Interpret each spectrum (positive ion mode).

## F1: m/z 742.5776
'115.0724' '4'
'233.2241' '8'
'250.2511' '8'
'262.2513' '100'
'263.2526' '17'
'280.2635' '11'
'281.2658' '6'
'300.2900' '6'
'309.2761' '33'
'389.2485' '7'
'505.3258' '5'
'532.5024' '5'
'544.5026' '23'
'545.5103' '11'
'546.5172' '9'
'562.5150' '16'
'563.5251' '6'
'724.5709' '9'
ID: Fragment formulas: 562.5150 C36H68NO3+, 545.5103 C33H69O5+, 262.2513 C18H32N+. Ion C42H80NO9+, likely [M+H]+ of C42H79NO9; structure open. It comes off at 648 s.

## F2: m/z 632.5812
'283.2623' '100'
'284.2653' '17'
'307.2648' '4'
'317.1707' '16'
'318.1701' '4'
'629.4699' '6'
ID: Ion C37H78NO6+, likely [M+NH4]+ of C37H74O6; structure open. Class: Fatty Acyls. It comes off at 688 s.
Possible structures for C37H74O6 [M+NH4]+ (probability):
- CCCCCCCCCCCCCCCC(=O)OCCOCCOCCOCCOCCCCCCCCCCCCC: 0.50
- not listed: 0.50

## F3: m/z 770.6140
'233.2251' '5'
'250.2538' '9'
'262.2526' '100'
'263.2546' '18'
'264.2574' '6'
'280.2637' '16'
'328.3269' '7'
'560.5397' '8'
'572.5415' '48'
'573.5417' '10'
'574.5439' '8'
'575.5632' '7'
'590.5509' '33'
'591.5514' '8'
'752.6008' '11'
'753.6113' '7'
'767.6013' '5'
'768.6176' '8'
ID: Assigned ions: 752.6008 C44H82NO8+, 590.5509 C38H72NO3+, 573.5417 C35H73O5+, 572.5415 C38H70NO2+, 280.2637 C18H34NO+, 262.2526 C18H32N+. Lipid HexCer 38:2;O3 (C44H83NO9, [M+H]+); chains and positions are not fixed. It comes off at 710 s.

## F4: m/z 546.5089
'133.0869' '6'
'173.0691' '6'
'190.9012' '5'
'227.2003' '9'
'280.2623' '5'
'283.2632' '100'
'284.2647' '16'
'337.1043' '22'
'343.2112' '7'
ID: Fragments: 283.2632 C18H35O2+, 280.2623 C18H34NO+, 227.2003 C14H27O2+. Ion C32H68NO5+, likely [M+NH4]+ of C32H64O5; structure open. Class: Fatty Acyls. It comes off at 744 s.
Possible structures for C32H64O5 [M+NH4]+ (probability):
- 2-[2-(2-decoxyethoxy)ethoxy]ethyl hexadecanoate, CCCCCCCCCCCCCCCC(=O)OCCOCCOCCOCCCCCCCCCC: 0.46
- not listed: 0.54

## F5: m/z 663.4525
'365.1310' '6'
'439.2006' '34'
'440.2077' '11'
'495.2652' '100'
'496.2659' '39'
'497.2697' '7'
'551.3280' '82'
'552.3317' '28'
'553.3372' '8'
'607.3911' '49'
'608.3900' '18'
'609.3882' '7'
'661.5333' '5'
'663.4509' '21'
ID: Fragment formulas: 551.3280 C34H48O4P+, 495.2652 C30H40O4P+. C42H63O4P, seen as [M+H]+. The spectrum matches Tris(2,4-di-tert-butylphenyl)phosphate, CC(C)(C)c1ccc(OP(=O)(Oc2ccc(C(C)(C)C)cc2C(C)(C)C)Oc2ccc(C(C)(C)C)cc2C(C)(C)C)c(C(C)(C)C)c1 (MSI level 2). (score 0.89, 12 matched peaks). It comes off at 756 s.

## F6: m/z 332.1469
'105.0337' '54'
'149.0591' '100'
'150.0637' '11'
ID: Main product ions: 149.0591 C9H9O2+, 105.0337 C7H5O+. [M+NH4]+ of C18H18O5: Diethylene glycol dibenzoate, O=C(OCCOCCOC(=O)c1ccccc1)c1ccccc1. It comes off at 788 s.
Possible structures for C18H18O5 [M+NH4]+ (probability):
- Diethylene glycol dibenzoate, O=C(OCCOCCOC(=O)c1ccccc1)c1ccccc1: 0.97
- not listed: 0.03

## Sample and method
Source: Homo sapiens
Instrument: maXis
Study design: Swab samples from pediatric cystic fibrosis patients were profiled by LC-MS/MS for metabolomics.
Clinical group: pediatric cystic fibrosis
Method: maXis LC-MS/MS
Dataset: Pediatric CF samples
